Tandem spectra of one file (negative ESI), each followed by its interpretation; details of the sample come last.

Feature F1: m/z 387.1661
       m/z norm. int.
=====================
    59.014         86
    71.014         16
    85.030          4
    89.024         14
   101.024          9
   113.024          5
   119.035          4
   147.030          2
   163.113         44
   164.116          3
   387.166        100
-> Likely formula C18H28O9 ([M-H]-, ion C18H27O9-). Class: Fatty Acyls. (p = 0.98). CE 27.5.
Peaks:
- 59.014: C2H3O2-
- 71.014: C3H3O2-
- 85.030: C4H5O2-
- 89.024: C3H5O3-
- 101.024: C4H5O3-
- 113.024: C5H5O3-
- 119.035: C4H7O4-
- 163.113: C11H15O-
- 387.166: C18H27O9- (precursor)
Ranked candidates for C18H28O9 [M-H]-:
- 12:4+3O fatty acyl hexoside, O=C(O)CC1CCC(=O)C1CC=CCCOC1OC(CO)C(O)C(O)C1O, p=0.30
- CC=CC(CC1C(=O)CCC1CC(=O)O)OC1OC(CO)C(O)C(O)C1O, p=0.07
- beta-Glucopyranosyl-11-hydroxyjasmonic acid, CC(C=CCC1C(=O)CCC1CC(=O)O)OC1OC(CO)C(O)C(O)C1O, p=0.05
- O=C(O)CC1CCC(=O)C1CC=CCCOC1C(CO)OC(O)C(O)C1O, p=0.04
- CCC=CCC1C(=O)CC(OC2OC(CO)C(O)C(O)C2O)C1CC(=O)O, p=0.04
- other, p=0.50

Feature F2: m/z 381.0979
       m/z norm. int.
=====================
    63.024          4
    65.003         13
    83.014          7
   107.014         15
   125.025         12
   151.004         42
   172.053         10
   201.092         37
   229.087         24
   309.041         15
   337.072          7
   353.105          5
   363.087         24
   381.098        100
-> Likely formula C21H18O7 ([M-H]-, ion C21H17O7-). (p = 0.98). CE 27.5.
Peaks:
- 63.024: C5H3-
- 65.003: C4HO-
- 83.014: C4H3O2-
- 125.025: C6H5O3-
- 172.053: C11H8O2-•
- 201.092: C13H13O2-
- 229.087: C14H13O3-
- 309.041: C17H9O6- (loss of C4H8O)
- 337.072: C19H13O6- (loss of C2H4O)
- 363.087: C21H15O6- (loss of H2O)
- 381.098: C21H17O7- (precursor)

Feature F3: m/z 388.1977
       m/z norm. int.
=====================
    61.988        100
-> The ion is C18H30NO8-. (p = 0.94). CE 27.5.

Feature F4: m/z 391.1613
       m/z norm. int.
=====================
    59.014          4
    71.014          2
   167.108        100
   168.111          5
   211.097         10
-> The ion is C17H27O10-. (p = 0.99). CE 27.5.
Peaks:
- 59.014: C2H3O2-
- 167.108: C10H15O2-
- 211.097: C11H15O4-

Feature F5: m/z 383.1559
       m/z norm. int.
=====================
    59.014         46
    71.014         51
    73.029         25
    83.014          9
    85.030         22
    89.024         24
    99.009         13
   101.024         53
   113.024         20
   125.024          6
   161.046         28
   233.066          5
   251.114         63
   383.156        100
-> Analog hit: a known compound | CCCOC1OC(CO)C(O)C(O)C1OC1OCC(O)C(O)C1O | [M-H]- | delta +30.0106 | +CH2O. Ion C15H27O11-, neutral C15H28O11. The formula is firmer than the structure. CE 27.5.
Peaks:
- 59.014: C2H3O2-
- 71.014: C3H3O2-
- 73.029: C3H5O2-
- 83.014: C4H3O2-
- 85.030: C4H5O2-
- 89.024: C3H5O3-
- 99.009: C4H3O3-
- 101.024: C4H5O3-
- 113.024: C5H5O3-
- 125.024: C6H5O3-
- 161.046: C6H9O5-
- 251.114: C10H19O7-
- 383.156: C15H27O11- (precursor)

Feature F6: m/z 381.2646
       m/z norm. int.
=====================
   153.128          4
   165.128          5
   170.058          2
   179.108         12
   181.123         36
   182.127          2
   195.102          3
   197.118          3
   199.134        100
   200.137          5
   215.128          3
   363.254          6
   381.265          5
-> The ion is C22H37O5-. (p = 1.00). CE 27.5.
Peaks:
- 153.128: C10H17O-
- 165.128: C11H17O-
- 179.108: C11H15O2-
- 181.123: C11H17O2-
- 199.134: C11H19O3-
- 363.254: C22H35O4- (loss of H2O)
- 381.265: C22H37O5- (precursor)

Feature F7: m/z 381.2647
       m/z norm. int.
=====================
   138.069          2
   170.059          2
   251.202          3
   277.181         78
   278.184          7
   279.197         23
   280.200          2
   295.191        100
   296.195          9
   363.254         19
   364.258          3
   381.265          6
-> Likely formula C22H38O5 ([M-H]-, ion C22H37O5-). Class: Fatty Acyls. (p = 0.99). CE 27.5.
Peaks:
- 277.181: C17H25O3-
- 279.197: C17H27O3-
- 295.191: C17H27O4- (loss of C5H10O)
- 363.254: C22H35O4- (loss of H2O)
- 381.265: C22H37O5- (precursor)

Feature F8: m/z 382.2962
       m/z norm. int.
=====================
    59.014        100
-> The ion is C22H40NO4-. (p = 0.96). CE 27.5.
Peaks:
- 59.014: C2H3O2-

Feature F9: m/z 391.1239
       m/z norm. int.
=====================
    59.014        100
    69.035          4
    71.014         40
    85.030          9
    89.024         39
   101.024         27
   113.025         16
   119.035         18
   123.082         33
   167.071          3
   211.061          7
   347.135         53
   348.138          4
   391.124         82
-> Likely formula C16H24O11 ([M-H]-, ion C16H23O11-). (p = 0.94). CE 27.5.
Peaks:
- 59.014: C2H3O2-
- 71.014: C3H3O2-
- 85.030: C4H5O2-
- 89.024: C3H5O3-
- 101.024: C4H5O3-
- 113.025: C5H5O3-
- 119.035: C4H7O4-
- 123.082: C8H11O-
- 211.061: C10H11O5-
- 347.135: C15H23O9- (loss of CO2)
- 391.124: C16H23O11- (precursor)

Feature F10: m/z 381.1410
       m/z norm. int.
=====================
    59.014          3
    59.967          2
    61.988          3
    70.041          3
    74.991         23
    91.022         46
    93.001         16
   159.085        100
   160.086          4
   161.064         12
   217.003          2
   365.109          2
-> Unknown. CE 27.5.

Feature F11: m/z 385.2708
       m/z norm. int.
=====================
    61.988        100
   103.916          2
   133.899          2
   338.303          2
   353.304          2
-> The ion is C20H37N2O5-. (p = 0.98). CE 27.5.

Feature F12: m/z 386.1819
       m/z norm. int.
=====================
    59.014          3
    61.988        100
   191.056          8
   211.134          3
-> The ion is best explained as C18H28NO8-. CE 27.5.
Peaks:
- 191.056: C7H11O6-

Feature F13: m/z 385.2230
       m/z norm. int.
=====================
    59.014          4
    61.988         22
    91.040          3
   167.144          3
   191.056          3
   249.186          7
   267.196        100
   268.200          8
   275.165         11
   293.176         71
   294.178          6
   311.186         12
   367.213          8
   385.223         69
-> The ion is C20H33O7-. (p = 1.00). CE 27.5.
Peaks:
- 59.014: C2H3O2-
- 249.186: C16H25O2-
- 267.196: C16H27O3-
- 275.165: C17H23O3-
- 293.176: C17H25O4- (loss of C3H8O3)
- 311.186: C17H27O5- (loss of C3H6O2)
- 367.213: C20H31O6- (loss of H2O)
- 385.223: C20H33O7- (precursor)

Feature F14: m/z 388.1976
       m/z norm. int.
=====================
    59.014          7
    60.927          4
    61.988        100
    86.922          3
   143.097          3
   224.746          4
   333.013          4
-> The ion is C18H30NO8-. (p = 0.95). CE 27.5.
Peaks:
- 59.014: C2H3O2-

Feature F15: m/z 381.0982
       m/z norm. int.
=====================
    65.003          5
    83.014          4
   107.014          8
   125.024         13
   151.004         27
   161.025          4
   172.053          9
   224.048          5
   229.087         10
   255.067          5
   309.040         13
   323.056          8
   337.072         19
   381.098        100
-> Likely formula C21H18O7 ([M-H]-, ion C21H17O7-). (p = 0.99). CE 27.5.
Peaks:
- 65.003: C4HO-
- 83.014: C4H3O2-
- 125.024: C6H5O3-
- 161.025: C9H5O3-
- 172.053: C11H8O2-•
- 224.048: C14H8O3-•
- 229.087: C14H13O3-
- 255.067: C15H11O4-
- 309.040: C17H9O6- (loss of C4H8O)
- 323.056: C18H11O6- (loss of C3H6O)
- 337.072: C19H13O6- (loss of C2H4O)
- 381.098: C21H17O7- (precursor)

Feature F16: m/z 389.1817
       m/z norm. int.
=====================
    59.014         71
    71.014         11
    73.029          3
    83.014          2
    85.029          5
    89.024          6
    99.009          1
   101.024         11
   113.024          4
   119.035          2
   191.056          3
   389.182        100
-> The ion is C18H29O9-. Class: Prenol lipids. (p = 1.00). CE 27.5.
Peaks:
- 59.014: C2H3O2-
- 71.014: C3H3O2-
- 73.029: C3H5O2-
- 85.029: C4H5O2-
- 89.024: C3H5O3-
- 101.024: C4H5O3-
- 113.024: C5H5O3-
- 389.182: C18H29O9- (precursor)

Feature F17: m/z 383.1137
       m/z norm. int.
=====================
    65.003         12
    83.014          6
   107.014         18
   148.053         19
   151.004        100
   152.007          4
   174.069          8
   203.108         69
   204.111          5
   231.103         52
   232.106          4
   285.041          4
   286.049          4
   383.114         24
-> The ion is C21H19O7-. Class: Flavonoids. (p = 1.00). CE 27.5.
Peaks:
- 65.003: C4HO-
- 83.014: C4H3O2-
- 148.053: C9H8O2-•
- 203.108: C13H15O2-
- 231.103: C14H15O3-
- 383.114: C21H19O7- (precursor)

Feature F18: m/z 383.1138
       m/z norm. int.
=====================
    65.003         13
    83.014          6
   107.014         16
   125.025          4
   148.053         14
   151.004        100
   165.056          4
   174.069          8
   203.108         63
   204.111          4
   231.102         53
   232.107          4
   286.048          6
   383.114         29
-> The ion is C21H19O7-. Class: Flavonoids. (p = 1.00). CE 27.5.
Peaks:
- 65.003: C4HO-
- 83.014: C4H3O2-
- 148.053: C9H8O2-•
- 165.056: C9H9O3-
- 203.108: C13H15O2-
- 231.102: C14H15O3-
- 383.114: C21H19O7- (precursor)

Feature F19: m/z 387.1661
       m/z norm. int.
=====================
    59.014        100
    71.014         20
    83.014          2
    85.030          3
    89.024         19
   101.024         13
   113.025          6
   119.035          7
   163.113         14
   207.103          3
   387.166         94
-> Likely formula C18H28O9 ([M-H]-, ion C18H27O9-). (p = 0.99). CE 27.5.
Peaks:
- 59.014: C2H3O2-
- 71.014: C3H3O2-
- 89.024: C3H5O3-
- 101.024: C4H5O3-
- 113.025: C5H5O3-
- 119.035: C4H7O4-
- 163.113: C11H15O-
- 387.166: C18H27O9- (precursor)
Ranked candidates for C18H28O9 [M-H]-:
- 12:4+3O fatty acyl hexoside, O=C(O)CC1CCC(=O)C1CC=CCCOC1OC(CO)C(O)C(O)C1O, p=0.30
- CC=CC(CC1C(=O)CCC1CC(=O)O)OC1OC(CO)C(O)C(O)C1O, p=0.07
- beta-Glucopyranosyl-11-hydroxyjasmonic acid, CC(C=CCC1C(=O)CCC1CC(=O)O)OC1OC(CO)C(O)C(O)C1O, p=0.05
- O=C(O)CC1CCC(=O)C1CC=CCCOC1C(CO)OC(O)C(O)C1O, p=0.04
- CCC=CCC1C(=O)CC(OC2OC(CO)C(O)C(O)C2O)C1CC(=O)O, p=0.04
- other, p=0.50

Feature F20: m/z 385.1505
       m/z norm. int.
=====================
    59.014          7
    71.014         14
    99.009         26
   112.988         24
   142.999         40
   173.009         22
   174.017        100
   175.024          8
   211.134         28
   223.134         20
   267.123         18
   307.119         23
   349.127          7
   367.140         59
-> Likely formula C18H26O9 ([M-H]-, ion C18H25O9-). (p = 0.97). CE 27.5.
Peaks:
- 59.014: C2H3O2-
- 71.014: C3H3O2-
- 99.009: C4H3O3-
- 112.988: C4HO4-
- 142.999: C5H3O5-
- 173.009: C6H5O6-
- 174.017: C6H6O6-•
- 175.024: C6H7O6-
- 211.134: C12H19O3-
- 223.134: C13H19O3-
- 307.119: C16H19O6- (loss of C2H6O3)
- 367.140: C18H23O8- (loss of H2O)

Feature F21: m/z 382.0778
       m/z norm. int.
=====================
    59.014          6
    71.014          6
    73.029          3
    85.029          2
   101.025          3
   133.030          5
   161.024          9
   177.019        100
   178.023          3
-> Formula C16H17NO10 ([M-H]-), rings plus double bonds: 9. No structure assigned. CE 27.5.
Peaks:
- 59.014: C2H3O2-
- 71.014: C3H3O2-
- 133.030: C8H5O2-
- 161.024: C9H5O3-
- 177.019: C9H5O4-

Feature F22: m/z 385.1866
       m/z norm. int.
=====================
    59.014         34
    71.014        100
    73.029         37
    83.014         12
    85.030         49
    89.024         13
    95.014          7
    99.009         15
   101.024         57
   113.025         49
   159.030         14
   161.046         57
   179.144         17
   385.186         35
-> Likely formula C19H30O8 ([M-H]-, ion C19H29O8-). (p = 0.99). CE 27.5.
Peaks:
- 59.014: C2H3O2-
- 71.014: C3H3O2-
- 73.029: C3H5O2-
- 83.014: C4H3O2-
- 85.030: C4H5O2-
- 89.024: C3H5O3-
- 95.014: C5H3O2-
- 99.009: C4H3O3-
- 101.024: C4H5O3-
- 113.025: C5H5O3-
- 159.030: C6H7O5-
- 161.046: C6H9O5-
- 179.144: C12H19O-
- 385.186: C19H29O8- (precursor)
Ranked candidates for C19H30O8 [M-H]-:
- CC(CCC1C(C(=O)O)=CC=CC1(C)C)OC1OC(CO)C(O)C(O)C1O (in silico), p=0.11
- other, p=0.89

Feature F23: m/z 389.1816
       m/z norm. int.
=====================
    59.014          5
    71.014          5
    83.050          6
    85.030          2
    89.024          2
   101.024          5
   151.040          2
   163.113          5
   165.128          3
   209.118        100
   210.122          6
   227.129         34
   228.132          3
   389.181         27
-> Likely formula C18H30O9 ([M-H]-, ion C18H29O9-). (p = 0.99). CE 27.5.
Peaks:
- 59.014: C2H3O2-
- 71.014: C3H3O2-
- 83.050: C5H7O-
- 101.024: C4H5O3-
- 163.113: C11H15O-
- 209.118: C12H17O3-
- 227.129: C12H19O4-
- 389.181: C18H29O9- (precursor)

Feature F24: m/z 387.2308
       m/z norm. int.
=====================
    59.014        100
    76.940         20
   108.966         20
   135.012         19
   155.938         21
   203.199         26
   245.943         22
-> No annotation. CE 27.5.

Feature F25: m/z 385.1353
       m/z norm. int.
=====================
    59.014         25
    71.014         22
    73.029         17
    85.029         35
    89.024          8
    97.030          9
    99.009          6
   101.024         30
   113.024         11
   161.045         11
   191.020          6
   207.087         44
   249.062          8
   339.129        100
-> The ion is C14H25O12-. Class: Organooxygen compounds. (p = 1.00). CE 27.5.
Peaks:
- 59.014: C2H3O2-
- 71.014: C3H3O2-
- 73.029: C3H5O2-
- 85.029: C4H5O2-
- 89.024: C3H5O3-
- 97.030: C5H5O2-
- 99.009: C4H3O3-
- 101.024: C4H5O3-
- 113.024: C5H5O3-
- 161.045: C6H9O5-
- 191.020: C6H7O7-
- 207.087: C8H15O6-
- 249.062: C9H13O8-
- 339.129: C13H23O10- (loss of CH2O2)

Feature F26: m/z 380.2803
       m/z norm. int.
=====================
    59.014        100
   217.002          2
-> The ion is C22H38NO4-. (p = 0.98). CE 27.5.
Peaks:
- 59.014: C2H3O2-

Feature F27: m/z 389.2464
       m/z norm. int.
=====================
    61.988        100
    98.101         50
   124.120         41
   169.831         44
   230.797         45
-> Not annotated. CE 27.5.

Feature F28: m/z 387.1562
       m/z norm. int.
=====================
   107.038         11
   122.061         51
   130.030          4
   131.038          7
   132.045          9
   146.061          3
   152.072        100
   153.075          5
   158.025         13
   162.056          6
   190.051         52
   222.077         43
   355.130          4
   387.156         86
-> Likely formula C20H24N2O6 ([M-H]-, ion C20H23N2O6-). (p = 0.98). CE 27.5.
Peaks:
- 107.038: C6H5NO-•
- 122.061: C7H8NO-
- 132.045: C8H6NO-
- 152.072: C8H10NO2-
- 162.056: C9H8NO2-
- 190.051: C10H8NO3-
- 222.077: C11H12NO4-
- 387.156: C20H23N2O6- (precursor)

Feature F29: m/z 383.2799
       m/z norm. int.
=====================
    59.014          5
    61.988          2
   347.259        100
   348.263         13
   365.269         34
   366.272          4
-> Likely formula C22H40O5 ([M-H]-, ion C22H39O5-). (p = 0.85). CE 27.5.
Peaks:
- 59.014: C2H3O2-
- 347.259: C22H35O3- (loss of 2 H2O)
- 365.269: C22H37O4- (loss of H2O)
Ranked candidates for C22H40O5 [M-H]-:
- CCCCC(C)CC(O)CCC1C(O)CC(=O)C1CCCCCCC(=O)O (in silico), p=0.07
- CCCCC(C)(O)CC=CC1C(O)CC(=O)C1CCCCCCC(O)CO, p=0.03
- CCCCC(C)(C)C(O)CCC1C(O)CC(=O)C1CCCCCCC(=O)O (in silico), p=0.03
- other, p=0.87

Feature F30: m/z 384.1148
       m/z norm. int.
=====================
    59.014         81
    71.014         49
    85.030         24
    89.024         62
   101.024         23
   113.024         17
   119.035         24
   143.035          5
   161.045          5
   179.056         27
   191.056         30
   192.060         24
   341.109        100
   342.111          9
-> Best ion formula, uncertain: C13H22NO12-. (p = 0.81). CE 27.5.
Peaks:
- 59.014: C2H3O2-
- 71.014: C3H3O2-
- 85.030: C4H5O2-
- 89.024: C3H5O3-
- 101.024: C4H5O3-
- 113.024: C5H5O3-
- 119.035: C4H7O4-
- 143.035: C6H7O4-
- 161.045: C6H9O5-
- 179.056: C6H11O6-
- 191.056: C7H11O6-
- 341.109: C12H21O11- (loss of HNCO)

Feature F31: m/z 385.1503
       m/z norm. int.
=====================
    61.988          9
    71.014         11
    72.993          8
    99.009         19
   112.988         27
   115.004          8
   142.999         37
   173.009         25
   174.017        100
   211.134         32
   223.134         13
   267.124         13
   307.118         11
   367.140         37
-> The ion is C18H25O9-. (p = 1.00). CE 27.5.
Peaks:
- 71.014: C3H3O2-
- 72.993: C2HO3-
- 99.009: C4H3O3-
- 112.988: C4HO4-
- 115.004: C4H3O4-
- 142.999: C5H3O5-
- 173.009: C6H5O6-
- 174.017: C6H6O6-•
- 211.134: C12H19O3-
- 223.134: C13H19O3-
- 267.124: C14H19O5-
- 307.118: C16H19O6- (loss of C2H6O3)
- 367.140: C18H23O8- (loss of H2O)

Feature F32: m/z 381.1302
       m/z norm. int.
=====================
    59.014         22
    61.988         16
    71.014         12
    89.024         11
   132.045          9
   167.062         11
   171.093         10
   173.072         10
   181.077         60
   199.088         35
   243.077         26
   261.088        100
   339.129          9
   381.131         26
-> The ion is C17H21N2O8-. (p = 0.93). CE 27.5.
Peaks:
- 59.014: C2H3O2-
- 71.014: C3H3O2-
- 89.024: C3H5O3-
- 132.045: C8H6NO-
- 167.062: C11H7N2-
- 171.093: C11H11N2-
- 173.072: C10H9N2O-
- 181.077: C12H9N2-
- 199.088: C12H11N2O-
- 243.077: C13H11N2O3-
- 261.088: C13H13N2O4-
- 381.131: C17H21N2O8- (precursor)

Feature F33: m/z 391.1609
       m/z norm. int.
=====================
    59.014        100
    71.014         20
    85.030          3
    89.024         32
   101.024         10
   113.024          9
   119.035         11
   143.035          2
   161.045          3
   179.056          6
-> The ion is C17H27O10-. (p = 1.00). CE 27.5.
Peaks:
- 59.014: C2H3O2-
- 71.014: C3H3O2-
- 89.024: C3H5O3-
- 101.024: C4H5O3-
- 113.024: C5H5O3-
- 119.035: C4H7O4-
- 179.056: C6H11O6-
